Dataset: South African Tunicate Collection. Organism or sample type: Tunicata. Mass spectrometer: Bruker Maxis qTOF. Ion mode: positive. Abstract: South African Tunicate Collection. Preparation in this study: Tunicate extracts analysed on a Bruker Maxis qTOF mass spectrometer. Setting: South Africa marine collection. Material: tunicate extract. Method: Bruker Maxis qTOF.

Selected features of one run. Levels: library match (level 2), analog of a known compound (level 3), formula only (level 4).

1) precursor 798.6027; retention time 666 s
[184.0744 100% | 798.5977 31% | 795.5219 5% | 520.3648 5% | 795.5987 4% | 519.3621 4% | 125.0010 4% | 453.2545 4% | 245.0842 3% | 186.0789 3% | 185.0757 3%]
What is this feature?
The ion is C45H85NO8P+. Class: Glycerophospholipids. Estimated probability 1.00.
Peak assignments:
  184.0744 C5H15NO4P+
  798.5977 precursor

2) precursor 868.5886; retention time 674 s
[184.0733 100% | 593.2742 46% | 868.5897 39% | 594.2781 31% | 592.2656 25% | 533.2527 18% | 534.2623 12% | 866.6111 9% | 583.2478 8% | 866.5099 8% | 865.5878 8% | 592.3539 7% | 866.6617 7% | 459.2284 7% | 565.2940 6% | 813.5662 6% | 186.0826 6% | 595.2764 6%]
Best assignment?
Formula only (level 4): ion C51H83NO8P+; adduct uncertain.
Peak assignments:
  184.0733 C5H15NO4P+
  534.2623 C28H41NO7P+
  565.2940 C30H46O8P+
  592.3539 C36H51NO4P+
  868.5897 precursor

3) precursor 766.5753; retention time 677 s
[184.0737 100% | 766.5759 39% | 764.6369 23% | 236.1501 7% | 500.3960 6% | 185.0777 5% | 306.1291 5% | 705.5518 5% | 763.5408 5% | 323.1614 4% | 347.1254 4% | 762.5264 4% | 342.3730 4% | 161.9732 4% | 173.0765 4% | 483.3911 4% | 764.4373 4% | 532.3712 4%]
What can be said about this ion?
[M+H]+ of PC O-36:5, C44H80NO7P (rule-based lipid annotation).
Peak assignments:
  184.0737 C5H15NO4P+
  323.1614 C14H28O6P+
  347.1254 C15H24O7P+
  766.5759 precursor

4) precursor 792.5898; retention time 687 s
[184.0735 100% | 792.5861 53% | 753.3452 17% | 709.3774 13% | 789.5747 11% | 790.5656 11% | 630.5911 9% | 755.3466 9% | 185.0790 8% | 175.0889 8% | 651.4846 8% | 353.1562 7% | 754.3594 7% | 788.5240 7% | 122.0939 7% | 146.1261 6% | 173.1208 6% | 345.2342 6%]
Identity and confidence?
ether phosphatidylcholine; PC O-38:6; C46H82NO7P; [M+H]+. Only the total of carbons and double bonds is known.
Peak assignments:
  184.0735 C5H15NO4P+
  792.5861 precursor

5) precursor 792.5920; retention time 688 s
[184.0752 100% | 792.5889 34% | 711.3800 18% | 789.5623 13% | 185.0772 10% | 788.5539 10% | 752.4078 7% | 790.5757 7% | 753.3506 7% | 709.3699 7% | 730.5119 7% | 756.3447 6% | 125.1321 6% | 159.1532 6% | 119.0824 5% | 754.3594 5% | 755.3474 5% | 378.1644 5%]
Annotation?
Lipid: PC O-38:6 (C46H82NO7P, [M+H]+). Sum composition; the individual chains are not resolved.
Peak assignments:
  125.1321 C9H17+
  792.5889 precursor

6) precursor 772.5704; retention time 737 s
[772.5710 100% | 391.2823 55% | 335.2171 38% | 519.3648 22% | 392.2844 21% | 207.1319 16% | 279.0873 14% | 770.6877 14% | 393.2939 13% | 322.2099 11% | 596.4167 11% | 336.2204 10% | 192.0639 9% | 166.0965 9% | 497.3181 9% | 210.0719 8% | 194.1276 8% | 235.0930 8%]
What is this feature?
Unknown.

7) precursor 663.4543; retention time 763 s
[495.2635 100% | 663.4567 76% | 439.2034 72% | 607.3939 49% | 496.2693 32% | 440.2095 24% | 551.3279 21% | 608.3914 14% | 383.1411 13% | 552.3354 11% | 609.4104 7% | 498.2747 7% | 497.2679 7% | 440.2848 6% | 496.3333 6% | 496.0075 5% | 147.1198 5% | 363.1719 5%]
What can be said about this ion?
C42H63O4P, seen as [M+H]+. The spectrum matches Tris(2,4-di-tert-butylphenyl)phosphate, CC(C)(C)c1ccc(OP(=O)(Oc2ccc(C(C)(C)C)cc2C(C)(C)C)Oc2ccc(C(C)(C)C)cc2C(C)(C)C)c(C(C)(C)C)c1 (MSI level 2). Belongs to Organic acids and derivatives / Organic phosphoric acids and derivatives.
Peak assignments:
  383.1411 C22H24O4P+
  439.2034 C26H32O4P+
  495.2635 C30H40O4P+
  551.3279 C34H48O4P+
  607.3939 C38H56O4P+ loss of C4H8
  663.4567 precursor

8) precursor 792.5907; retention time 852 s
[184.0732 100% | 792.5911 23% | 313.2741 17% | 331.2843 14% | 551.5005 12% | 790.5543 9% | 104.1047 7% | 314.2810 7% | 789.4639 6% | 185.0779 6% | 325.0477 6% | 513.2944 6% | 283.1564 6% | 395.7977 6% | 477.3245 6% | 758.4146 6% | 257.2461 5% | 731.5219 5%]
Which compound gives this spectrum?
Lipid: PC O-38:6 (C46H82NO7P, [M+H]+). Only the total of carbons and double bonds is known.
Peak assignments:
  184.0732 C5H15NO4P+
  257.2461 C16H33O2+
  313.2741 C19H37O3+
  331.2843 C19H39O4+
  513.2944 C27H46O7P+
  792.5911 precursor

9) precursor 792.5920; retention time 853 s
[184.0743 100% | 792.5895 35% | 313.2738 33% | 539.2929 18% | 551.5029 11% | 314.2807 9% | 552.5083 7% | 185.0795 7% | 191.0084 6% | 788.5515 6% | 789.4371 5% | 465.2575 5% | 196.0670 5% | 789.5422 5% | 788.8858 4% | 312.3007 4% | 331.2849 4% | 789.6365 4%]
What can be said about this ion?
[M+H]+ of PC O-38:6, C46H82NO7P (rule-based lipid annotation).
Peak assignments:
  184.0743 C5H15NO4P+
  313.2738 C19H37O3+
  331.2849 C19H39O4+
  551.5029 C35H67O4+
  792.5895 precursor
